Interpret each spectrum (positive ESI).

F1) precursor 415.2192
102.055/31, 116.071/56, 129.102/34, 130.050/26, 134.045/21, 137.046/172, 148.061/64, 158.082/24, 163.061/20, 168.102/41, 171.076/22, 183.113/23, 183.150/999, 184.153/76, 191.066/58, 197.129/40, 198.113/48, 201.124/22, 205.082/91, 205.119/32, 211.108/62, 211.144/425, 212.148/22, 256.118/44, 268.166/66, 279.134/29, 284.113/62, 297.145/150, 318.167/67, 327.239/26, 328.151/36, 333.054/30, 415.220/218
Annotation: Fragments: 211.144 C11H19N2O2+, 183.150 C10H19N2O+. C18H31N4O7+; most likely C18H30N4O7 as [M+H]+. No structure assigned. Likely class: Polypeptides. Eluted at 1.6 min.

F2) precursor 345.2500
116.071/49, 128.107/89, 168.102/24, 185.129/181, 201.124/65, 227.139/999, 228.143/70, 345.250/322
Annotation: Peaks explained: 227.139 C11H19N2O3+, 201.124 C9H17N2O3+, 185.129 C9H17N2O2+, 128.107 C7H14NO+, 116.071 C5H10NO2+. C16H33N4O4+; most likely C16H32N4O4 as [M+H]+. No structure assigned. Eluted at 0.8 min.
Ranked candidates for C16H32N4O4 [M+H]+: CC(=O)NCCCCCNC(=O)CCC(=O)N(O)CCCCCN (in silico), p=0.19; none of these, p=0.81

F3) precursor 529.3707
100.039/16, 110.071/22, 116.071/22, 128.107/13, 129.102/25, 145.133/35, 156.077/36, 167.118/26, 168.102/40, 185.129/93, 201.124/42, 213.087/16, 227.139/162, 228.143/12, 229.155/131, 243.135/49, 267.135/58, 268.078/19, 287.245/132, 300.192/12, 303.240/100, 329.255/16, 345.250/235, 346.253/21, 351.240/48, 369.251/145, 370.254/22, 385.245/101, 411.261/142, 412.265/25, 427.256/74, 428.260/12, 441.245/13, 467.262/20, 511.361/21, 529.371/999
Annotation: C25H49N6O6+; most likely C25H48N6O6 as [M+H]+. No structure assigned. Eluted at 2.0 min.
Ranked candidates for C25H48N6O6 [M+H]+: CC(=O)NCCCCCNC(=O)CCC(=O)NCCCCCNC(=O)CCC(=O)N(O)CCCCCN (in silico), p=0.05; CC(=O)NCCCCCNC(=O)CCC(=O)N(O)CCCCCNC(=O)CCC(=O)NCCCCCN (in silico), p=0.04; CC(=O)NCCCCCNC(=O)CCC(=O)NCCCCCNC(=O)CCC(=O)NCCCCCNO, p=0.03; none of these, p=0.88

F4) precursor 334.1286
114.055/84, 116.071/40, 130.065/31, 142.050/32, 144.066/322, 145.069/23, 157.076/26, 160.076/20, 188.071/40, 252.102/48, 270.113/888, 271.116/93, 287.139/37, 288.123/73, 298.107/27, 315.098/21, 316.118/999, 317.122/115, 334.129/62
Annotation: Peaks explained: 316.118 C17H18NO5+, 270.113 C16H16NO3+, 144.066 C6H10NO3+. C17H20NO6+; most likely C17H19NO6 as [M+H]+. No structure assigned. Eluted at 2.0 min.

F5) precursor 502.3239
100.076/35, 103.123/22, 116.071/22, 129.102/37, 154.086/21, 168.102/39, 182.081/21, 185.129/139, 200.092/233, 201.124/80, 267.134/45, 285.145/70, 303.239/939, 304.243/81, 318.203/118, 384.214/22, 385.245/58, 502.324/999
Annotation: Assigned ions: 303.239 C14H31N4O3+, 200.092 C9H14NO4+, 185.129 C9H17N2O2+. C23H44N5O7+; most likely C23H43N5O7 as [M+H]+. No structure assigned. Eluted at 1.9 min.

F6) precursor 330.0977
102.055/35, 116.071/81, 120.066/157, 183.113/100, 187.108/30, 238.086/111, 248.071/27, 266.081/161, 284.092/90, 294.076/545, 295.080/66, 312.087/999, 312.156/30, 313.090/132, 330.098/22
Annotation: C17H16NO6+; most likely C17H15NO6 as [M+H]+. No structure assigned. Eluted at 0.8 min.

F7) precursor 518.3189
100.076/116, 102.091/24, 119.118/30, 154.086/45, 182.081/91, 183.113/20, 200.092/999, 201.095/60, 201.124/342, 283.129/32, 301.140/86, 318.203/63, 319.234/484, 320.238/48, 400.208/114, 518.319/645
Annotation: C23H44N5O8+; most likely C23H43N5O8 as [M+H]+. No structure assigned. Eluted at 2.1 min.
Ranked candidates for C23H43N5O8 [M+H]+: NCCCCCN(O)C(=O)CCC(=O)NCCCCCN(O)C(=O)CCC(=O)NCCCCC(=O)O (in silico), p=0.09; CC(C)C(NC(=O)CCC(=O)N(O)CCCCCNC(=O)CCC(=O)N(O)CCCCCN)C(=O)O (in silico), p=0.08; none of these, p=0.83

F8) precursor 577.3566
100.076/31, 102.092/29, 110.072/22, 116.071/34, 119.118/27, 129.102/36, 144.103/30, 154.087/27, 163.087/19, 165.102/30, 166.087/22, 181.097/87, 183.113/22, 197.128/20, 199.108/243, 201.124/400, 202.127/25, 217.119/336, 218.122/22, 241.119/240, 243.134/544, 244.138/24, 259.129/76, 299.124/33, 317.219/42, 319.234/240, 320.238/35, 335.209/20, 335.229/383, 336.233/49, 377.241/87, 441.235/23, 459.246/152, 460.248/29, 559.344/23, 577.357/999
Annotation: Main product ions: 335.229 C14H31N4O5+, 243.134 C11H19N2O4+, 201.124 C9H17N2O3+. C25H49N6O9+; most likely C25H48N6O9 as [M+H]+. No structure assigned. Likely class: Fatty Acyls. Eluted at 2.0 min.

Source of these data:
Sample origin: Streptomyces sp. BK022
Mass spectrometer: Q Exactive
Strain: Streptomyces sp. BK022
Extract: methanol-water (1:1)
Method: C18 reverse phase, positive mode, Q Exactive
Material: culture supernatant
Medium: R2A
Project: Populus trees 153 microbial isolates
